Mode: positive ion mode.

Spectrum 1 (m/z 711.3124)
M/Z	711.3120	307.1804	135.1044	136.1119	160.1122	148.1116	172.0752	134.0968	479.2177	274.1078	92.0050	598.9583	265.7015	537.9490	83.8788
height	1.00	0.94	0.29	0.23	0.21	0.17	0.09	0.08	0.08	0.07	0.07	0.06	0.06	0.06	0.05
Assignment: No annotation. Retention 1.8 min.

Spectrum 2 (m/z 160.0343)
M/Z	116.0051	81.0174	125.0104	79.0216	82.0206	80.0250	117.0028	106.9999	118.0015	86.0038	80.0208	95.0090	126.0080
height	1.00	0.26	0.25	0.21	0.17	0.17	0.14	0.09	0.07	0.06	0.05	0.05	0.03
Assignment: Unknown. Retention 2.1 min.

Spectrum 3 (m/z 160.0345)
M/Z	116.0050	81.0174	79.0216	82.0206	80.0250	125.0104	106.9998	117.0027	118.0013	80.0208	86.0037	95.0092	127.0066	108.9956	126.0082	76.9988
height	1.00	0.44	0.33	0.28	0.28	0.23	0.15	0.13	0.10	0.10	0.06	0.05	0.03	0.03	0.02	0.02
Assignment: Not annotated. Retention 2.0 min.

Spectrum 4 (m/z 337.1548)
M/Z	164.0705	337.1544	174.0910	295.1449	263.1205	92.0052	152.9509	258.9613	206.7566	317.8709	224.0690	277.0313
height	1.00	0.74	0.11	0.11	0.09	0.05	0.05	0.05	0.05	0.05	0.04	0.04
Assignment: Main product ions: 295.1449 C18H19N2O2+, 263.1205 C17H15N2O+, 174.0910 C11H12NO+, 164.0705 C9H10NO2+. Ion C20H21N2O3+, likely [M+H]+ of C20H20N2O3; structure open. Estimated probability 0.95. Retention 1.5 min.

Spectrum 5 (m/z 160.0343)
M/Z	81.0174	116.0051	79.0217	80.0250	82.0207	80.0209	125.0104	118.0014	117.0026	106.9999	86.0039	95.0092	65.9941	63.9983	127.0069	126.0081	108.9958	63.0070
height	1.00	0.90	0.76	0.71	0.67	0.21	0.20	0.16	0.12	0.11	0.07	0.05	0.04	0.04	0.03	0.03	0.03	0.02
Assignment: Unassigned. Retention 1.6 min.

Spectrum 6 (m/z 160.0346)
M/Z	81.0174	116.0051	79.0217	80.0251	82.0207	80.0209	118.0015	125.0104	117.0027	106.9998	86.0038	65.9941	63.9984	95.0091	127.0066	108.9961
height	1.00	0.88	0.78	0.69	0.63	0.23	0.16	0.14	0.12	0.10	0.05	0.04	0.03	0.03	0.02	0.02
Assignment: No annotation. Retention 1.6 min.

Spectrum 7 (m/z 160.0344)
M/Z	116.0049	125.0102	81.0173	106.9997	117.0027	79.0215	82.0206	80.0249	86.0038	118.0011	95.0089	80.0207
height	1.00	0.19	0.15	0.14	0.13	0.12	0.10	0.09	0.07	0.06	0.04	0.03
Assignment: No annotation. Retention 2.4 min.

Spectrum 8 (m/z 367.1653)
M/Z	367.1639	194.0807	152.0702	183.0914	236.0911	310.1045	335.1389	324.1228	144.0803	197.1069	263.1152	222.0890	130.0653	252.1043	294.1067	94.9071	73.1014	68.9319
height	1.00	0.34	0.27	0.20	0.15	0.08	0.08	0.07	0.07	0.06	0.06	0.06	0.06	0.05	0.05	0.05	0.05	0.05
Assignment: Fragment formulas: 194.0807 C10H12NO3+, 183.0914 C12H11N2+, 152.0702 C8H10NO2+. Ion C21H23N2O4+, likely [M+H]+ of C21H22N2O4; structure open. Estimated probability 0.93. Retention 1.5 min.
Candidates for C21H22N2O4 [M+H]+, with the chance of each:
  COC(=O)C1C2CC(=O)c3[nH]c4ccccc4c3CC1N(C)C=C2C(C)=O, p=0.11
  other, p=0.89

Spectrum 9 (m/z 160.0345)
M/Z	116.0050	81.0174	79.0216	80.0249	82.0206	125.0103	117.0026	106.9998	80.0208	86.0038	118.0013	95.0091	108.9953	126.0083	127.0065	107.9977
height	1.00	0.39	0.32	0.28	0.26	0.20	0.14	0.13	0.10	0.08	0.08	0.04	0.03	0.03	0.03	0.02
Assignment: Unknown. Retention 2.0 min.

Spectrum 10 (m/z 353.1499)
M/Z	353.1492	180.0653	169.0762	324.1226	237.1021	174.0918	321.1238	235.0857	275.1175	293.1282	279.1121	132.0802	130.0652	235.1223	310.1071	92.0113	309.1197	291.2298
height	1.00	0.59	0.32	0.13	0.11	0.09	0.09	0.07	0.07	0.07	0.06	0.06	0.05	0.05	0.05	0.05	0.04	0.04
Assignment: Main product ions: 324.1226 C19H18NO4+, 180.0653 C9H10NO3+, 169.0762 C11H9N2+. Ion C20H21N2O4+, likely [M+H]+ of C20H20N2O4; structure open. Estimated probability 0.93. Retention 2.4 min.

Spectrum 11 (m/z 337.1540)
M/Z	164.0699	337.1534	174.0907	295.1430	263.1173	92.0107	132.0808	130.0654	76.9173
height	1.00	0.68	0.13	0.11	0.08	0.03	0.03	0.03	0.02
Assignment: Assigned ions: 295.1430 C18H19N2O2+, 174.0907 C11H12NO+, 164.0699 C9H10NO2+. Ion C20H21N2O3+, likely [M+H]+ of C20H20N2O3; structure open. Estimated probability 0.97. Retention 1.5 min.

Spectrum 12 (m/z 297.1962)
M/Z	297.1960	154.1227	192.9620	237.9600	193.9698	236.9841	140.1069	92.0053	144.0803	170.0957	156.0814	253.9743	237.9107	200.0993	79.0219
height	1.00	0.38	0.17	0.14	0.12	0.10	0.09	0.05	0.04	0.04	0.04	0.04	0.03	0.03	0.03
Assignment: Unassigned. Retention 1.6 min.

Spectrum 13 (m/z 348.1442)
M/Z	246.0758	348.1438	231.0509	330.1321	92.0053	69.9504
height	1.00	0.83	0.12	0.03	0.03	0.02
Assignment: Ion formula C18H22NO6+; adduct and structure open. Estimated probability 0.99. Retention 2.2 min.
Candidates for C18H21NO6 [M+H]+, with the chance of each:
  COc1cc2nc3occc3c(OC)c2cc1OCC(O)C(C)(C)O, p=0.07
  COc1cc2c(OC)c3ccoc3nc2cc1OCC(O)C(C)(C)O, p=0.05
  other, p=0.88

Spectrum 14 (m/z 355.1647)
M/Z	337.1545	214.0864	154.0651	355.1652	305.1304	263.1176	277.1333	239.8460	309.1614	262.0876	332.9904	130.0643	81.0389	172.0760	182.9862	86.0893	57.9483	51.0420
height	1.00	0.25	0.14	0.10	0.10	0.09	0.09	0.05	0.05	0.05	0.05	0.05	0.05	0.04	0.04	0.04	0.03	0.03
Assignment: Fragments: 337.1545 C20H21N2O3+, 214.0864 C13H12NO2+. Ion C20H23N2O4+, likely [M+H]+ of C20H22N2O4; structure open. Estimated probability 0.96. Retention 1.6 min.

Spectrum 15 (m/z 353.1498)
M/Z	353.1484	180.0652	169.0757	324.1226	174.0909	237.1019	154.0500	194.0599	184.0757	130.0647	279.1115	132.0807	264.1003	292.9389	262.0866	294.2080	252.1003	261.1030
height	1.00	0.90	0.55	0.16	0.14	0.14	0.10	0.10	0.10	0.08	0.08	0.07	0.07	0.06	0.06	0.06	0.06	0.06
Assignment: Fragments: 324.1226 C19H18NO4+, 180.0652 C9H10NO3+, 174.0909 C11H12NO+, 169.0757 C11H9N2+. Ion C20H21N2O4+, likely [M+H]+ of C20H20N2O4; structure open. Estimated probability 0.92. Retention 2.2 min.

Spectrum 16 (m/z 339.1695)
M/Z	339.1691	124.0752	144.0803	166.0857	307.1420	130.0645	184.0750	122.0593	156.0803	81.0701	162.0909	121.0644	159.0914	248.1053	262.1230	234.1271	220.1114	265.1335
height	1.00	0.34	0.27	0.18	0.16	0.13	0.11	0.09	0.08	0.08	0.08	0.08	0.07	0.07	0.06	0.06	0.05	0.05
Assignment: No annotation. Retention 1.5 min.

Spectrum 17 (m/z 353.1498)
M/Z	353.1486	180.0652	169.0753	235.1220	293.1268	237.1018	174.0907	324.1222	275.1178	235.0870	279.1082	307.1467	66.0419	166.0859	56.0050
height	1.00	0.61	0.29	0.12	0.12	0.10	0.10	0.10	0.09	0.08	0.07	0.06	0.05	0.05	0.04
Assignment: Main product ions: 293.1268 C18H17N2O2+, 235.1220 C16H15N2+, 180.0652 C9H10NO3+, 169.0753 C11H9N2+. Ion C20H21N2O4+, likely [M+H]+ of C20H20N2O4; structure open. Estimated probability 0.92. Retention 2.3 min.

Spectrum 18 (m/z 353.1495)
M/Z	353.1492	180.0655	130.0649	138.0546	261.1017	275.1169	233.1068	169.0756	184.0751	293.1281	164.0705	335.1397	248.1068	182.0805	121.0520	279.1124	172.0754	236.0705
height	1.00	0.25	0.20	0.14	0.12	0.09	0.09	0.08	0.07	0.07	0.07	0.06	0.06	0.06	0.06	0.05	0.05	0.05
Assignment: Peaks explained: 261.1017 C17H13N2O+, 180.0655 C9H10NO3+, 138.0546 C7H8NO2+, 130.0649 C9H8N+. Ion C20H21N2O4+, likely [M+H]+ of C20H20N2O4; structure open. Estimated probability 0.96. Retention 1.8 min.

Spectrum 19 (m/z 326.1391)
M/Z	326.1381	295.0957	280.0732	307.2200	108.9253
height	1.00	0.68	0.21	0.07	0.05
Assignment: Ion formula C19H20NO4+; adduct and structure open. Estimated probability 1.00. Retention 1.9 min.

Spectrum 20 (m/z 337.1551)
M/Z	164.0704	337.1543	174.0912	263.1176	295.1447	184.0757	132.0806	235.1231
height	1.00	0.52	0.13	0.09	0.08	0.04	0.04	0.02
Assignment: Fragment formulas: 295.1447 C18H19N2O2+, 263.1176 C17H15N2O+, 174.0912 C11H12NO+, 164.0704 C9H10NO2+. Ion C20H21N2O3+, likely [M+H]+ of C20H20N2O3; structure open. Estimated probability 0.97. Retention 1.4 min.

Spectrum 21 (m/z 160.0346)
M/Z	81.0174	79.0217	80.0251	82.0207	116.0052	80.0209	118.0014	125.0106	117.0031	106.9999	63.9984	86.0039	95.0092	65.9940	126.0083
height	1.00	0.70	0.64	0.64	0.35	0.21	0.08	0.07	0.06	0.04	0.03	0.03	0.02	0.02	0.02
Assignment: No confident match or formula. Retention 1.4 min.

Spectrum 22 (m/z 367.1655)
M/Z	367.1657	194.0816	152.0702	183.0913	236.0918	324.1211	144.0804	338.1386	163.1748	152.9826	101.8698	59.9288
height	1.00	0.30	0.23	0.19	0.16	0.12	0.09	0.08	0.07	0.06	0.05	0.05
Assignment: Fragments: 194.0816 C10H12NO3+, 183.0913 C12H11N2+, 152.0702 C8H10NO2+. Ion C21H23N2O4+, likely [M+H]+ of C21H22N2O4; structure open. Estimated probability 0.92. Retention 1.5 min.
Candidates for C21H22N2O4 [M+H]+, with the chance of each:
  COC(=O)C1C2CC(=O)c3[nH]c4ccccc4c3CC1N(C)C=C2C(C)=O, p=0.11
  other, p=0.89

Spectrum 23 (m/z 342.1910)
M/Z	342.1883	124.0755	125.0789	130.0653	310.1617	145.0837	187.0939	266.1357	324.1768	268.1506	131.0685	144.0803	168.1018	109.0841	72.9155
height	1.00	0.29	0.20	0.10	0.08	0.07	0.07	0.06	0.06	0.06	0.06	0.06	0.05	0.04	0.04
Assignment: No annotation. Retention 1.4 min.

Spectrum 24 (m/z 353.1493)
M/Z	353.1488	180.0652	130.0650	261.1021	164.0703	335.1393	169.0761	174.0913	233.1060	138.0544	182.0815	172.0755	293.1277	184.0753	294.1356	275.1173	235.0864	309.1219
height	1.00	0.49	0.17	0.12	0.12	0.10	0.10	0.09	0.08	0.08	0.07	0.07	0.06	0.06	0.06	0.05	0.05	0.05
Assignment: Peaks explained: 180.0652 C9H10NO3+, 130.0650 C9H8N+. Ion C20H21N2O4+, likely [M+H]+ of C20H20N2O4; structure open. Estimated probability 0.98. Retention 1.8 min.

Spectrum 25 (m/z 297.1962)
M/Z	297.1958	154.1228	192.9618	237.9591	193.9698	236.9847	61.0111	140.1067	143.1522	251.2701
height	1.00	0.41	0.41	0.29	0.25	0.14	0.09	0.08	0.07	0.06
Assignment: No confident match or formula. Retention 1.7 min.

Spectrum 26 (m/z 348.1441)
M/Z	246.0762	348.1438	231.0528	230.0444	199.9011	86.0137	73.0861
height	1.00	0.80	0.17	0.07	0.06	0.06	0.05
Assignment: Ion formula C18H22NO6+; adduct and structure open. Estimated probability 0.99. Retention 2.3 min.
Candidates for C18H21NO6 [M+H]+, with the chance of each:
  COc1cc2nc3occc3c(OC)c2cc1OCC(O)C(C)(C)O, p=0.07
  COc1cc2c(OC)c3ccoc3nc2cc1OCC(O)C(C)(C)O, p=0.05
  other, p=0.88

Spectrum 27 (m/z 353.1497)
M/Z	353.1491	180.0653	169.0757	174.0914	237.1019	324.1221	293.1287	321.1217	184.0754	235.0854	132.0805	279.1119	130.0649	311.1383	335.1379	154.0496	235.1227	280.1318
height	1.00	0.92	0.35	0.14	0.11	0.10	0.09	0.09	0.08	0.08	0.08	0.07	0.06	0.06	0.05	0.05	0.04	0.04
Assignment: Peaks explained: 237.1019 C15H13N2O+, 180.0653 C9H10NO3+, 174.0914 C11H12NO+, 169.0757 C11H9N2+. Ion C20H21N2O4+, likely [M+H]+ of C20H20N2O4; structure open. Estimated probability 0.93. Retention 2.2 min.

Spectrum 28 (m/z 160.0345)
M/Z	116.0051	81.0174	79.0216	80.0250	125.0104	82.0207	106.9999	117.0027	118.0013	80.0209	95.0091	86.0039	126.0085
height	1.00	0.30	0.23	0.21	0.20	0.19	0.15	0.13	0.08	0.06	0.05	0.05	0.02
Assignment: Not annotated. Retention 2.0 min.

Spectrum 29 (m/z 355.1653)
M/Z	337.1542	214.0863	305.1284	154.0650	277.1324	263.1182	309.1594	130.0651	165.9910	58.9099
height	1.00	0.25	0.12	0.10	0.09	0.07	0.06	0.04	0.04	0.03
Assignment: Fragments: 337.1542 C20H21N2O3+, 305.1284 C19H17N2O2+, 214.0863 C13H12NO2+. Ion C20H23N2O4+, likely [M+H]+ of C20H22N2O4; structure open. Estimated probability 0.97. Retention 1.5 min.

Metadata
Acquired on: LTQ Orbitrap
Preparation in this study: Pure compounds analysed on an LTQ Orbitrap in positive ionisation mode.
Material: pure plant-derived natural compound
Run type: standard
Method: LTQ Orbitrap, positive mode
Data set: MSMS-Chooser-[PF021361-STds]
Keywords: Natural Products, Plant isolated compounds, Pure compounds
MassIVE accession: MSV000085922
